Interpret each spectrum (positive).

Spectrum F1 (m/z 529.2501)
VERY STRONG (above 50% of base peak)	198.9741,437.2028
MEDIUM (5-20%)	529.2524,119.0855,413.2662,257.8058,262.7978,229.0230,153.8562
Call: No confident match or formula. It comes off at 6.4 min.

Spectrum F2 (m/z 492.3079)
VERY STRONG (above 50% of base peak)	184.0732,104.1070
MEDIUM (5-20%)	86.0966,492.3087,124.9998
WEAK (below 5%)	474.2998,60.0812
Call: Lipid: LPC 16:2 (C24H46NO7P, [M+H]+). Double-bond position and branching are not determined. It comes off at 5.5 min.
Fragment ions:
- 86.0966 C5H12N+
- 104.1070 C5H14NO+
- 124.9998 C2H6O4P+
- 184.0732 C5H15NO4P+
- 492.3087 C24H47NO7P+ (precursor)

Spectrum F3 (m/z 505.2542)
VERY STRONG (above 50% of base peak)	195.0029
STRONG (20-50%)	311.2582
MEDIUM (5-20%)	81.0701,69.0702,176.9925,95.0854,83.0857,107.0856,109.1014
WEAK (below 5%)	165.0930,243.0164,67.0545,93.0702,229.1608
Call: Likely formula C22H43O9P ([M+Na]+, ion C22H43NaO9P+). (p = 0.97). It comes off at 5.8 min.
Fragment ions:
- 69.0702 C5H9+
- 81.0701 C6H9+
- 83.0857 C6H11+
- 95.0854 C7H11+
- 107.0856 C8H11+
- 109.1014 C8H13+
- 176.9925 C3H7NaO5P+
- 195.0029 C3H9NaO6P+
- 311.2582 C19H35O3+

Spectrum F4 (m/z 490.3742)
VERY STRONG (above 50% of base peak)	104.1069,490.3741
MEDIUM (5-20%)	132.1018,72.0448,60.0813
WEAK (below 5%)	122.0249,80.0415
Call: Composition C26H52NO7+; not identified further. (p = 0.94). It comes off at 6.7 min.
Fragment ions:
- 60.0813 C3H10N+
- 72.0448 C3H6NO+
- 104.1069 C5H14NO+
- 132.1018 C6H14NO2+
- 490.3741 C26H52NO7+ (precursor)

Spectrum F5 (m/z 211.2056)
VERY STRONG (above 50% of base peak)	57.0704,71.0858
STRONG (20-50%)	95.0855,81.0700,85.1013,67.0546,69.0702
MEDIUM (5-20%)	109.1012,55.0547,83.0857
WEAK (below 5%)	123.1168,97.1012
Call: Composition C14H27O+; not identified further. (p = 1.00). It comes off at 6.0 min.
Fragment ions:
- 55.0547 C4H7+
- 57.0704 C4H9+
- 67.0546 C5H7+
- 69.0702 C5H9+
- 71.0858 C5H11+
- 81.0700 C6H9+
- 83.0857 C6H11+
- 85.1013 C6H13+
- 95.0855 C7H11+
- 97.1012 C7H13+
- 109.1012 C8H13+
- 123.1168 C9H15+

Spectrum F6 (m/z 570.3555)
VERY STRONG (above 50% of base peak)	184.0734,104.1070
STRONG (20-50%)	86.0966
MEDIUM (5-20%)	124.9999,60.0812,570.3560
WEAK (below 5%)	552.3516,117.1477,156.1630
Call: Fragments are those of a lysophosphatidylcholine. Mass fits LPC 22:5, C30H52NO7P, as [M+H]+. It comes off at 6.2 min.
Fragment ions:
- 60.0812 C3H10N+
- 86.0966 C5H12N+
- 104.1070 C5H14NO+
- 124.9999 C2H6O4P+
- 184.0734 C5H15NO4P+
- 570.3560 C30H53NO7P+ (precursor)

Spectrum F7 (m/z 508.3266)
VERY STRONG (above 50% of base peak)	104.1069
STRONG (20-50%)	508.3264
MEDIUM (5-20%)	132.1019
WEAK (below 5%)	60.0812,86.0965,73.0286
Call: Composition C28H46NO7+; not identified further. (p = 0.93). It comes off at 5.7 min.
Fragment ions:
- 60.0812 C3H10N+
- 86.0965 C5H12N+
- 104.1069 C5H14NO+
- 132.1019 C6H14NO2+
- 508.3264 C28H46NO7+ (precursor)

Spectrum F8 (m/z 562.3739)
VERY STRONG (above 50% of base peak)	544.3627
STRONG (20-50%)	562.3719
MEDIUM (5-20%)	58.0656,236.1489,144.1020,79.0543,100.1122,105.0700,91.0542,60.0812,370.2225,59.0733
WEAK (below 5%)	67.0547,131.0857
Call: Composition C32H52NO7+; not identified further. (p = 0.97). It comes off at 5.4 min.
Fragment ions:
- 58.0656 C3H8N+
- 60.0812 C3H10N+
- 67.0547 C5H7+
- 79.0543 C6H7+
- 91.0542 C7H7+
- 100.1122 C6H14N+
- 105.0700 C8H9+
- 144.1020 C7H14NO2+
- 236.1489 C10H22NO5+
- 370.2225 C19H32NO6+
- 544.3627 C32H50NO6+
- 562.3719 C32H52NO7+ (precursor)

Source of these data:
Source given for the study: environmental samples
Acquired on: Q Exactive
Method: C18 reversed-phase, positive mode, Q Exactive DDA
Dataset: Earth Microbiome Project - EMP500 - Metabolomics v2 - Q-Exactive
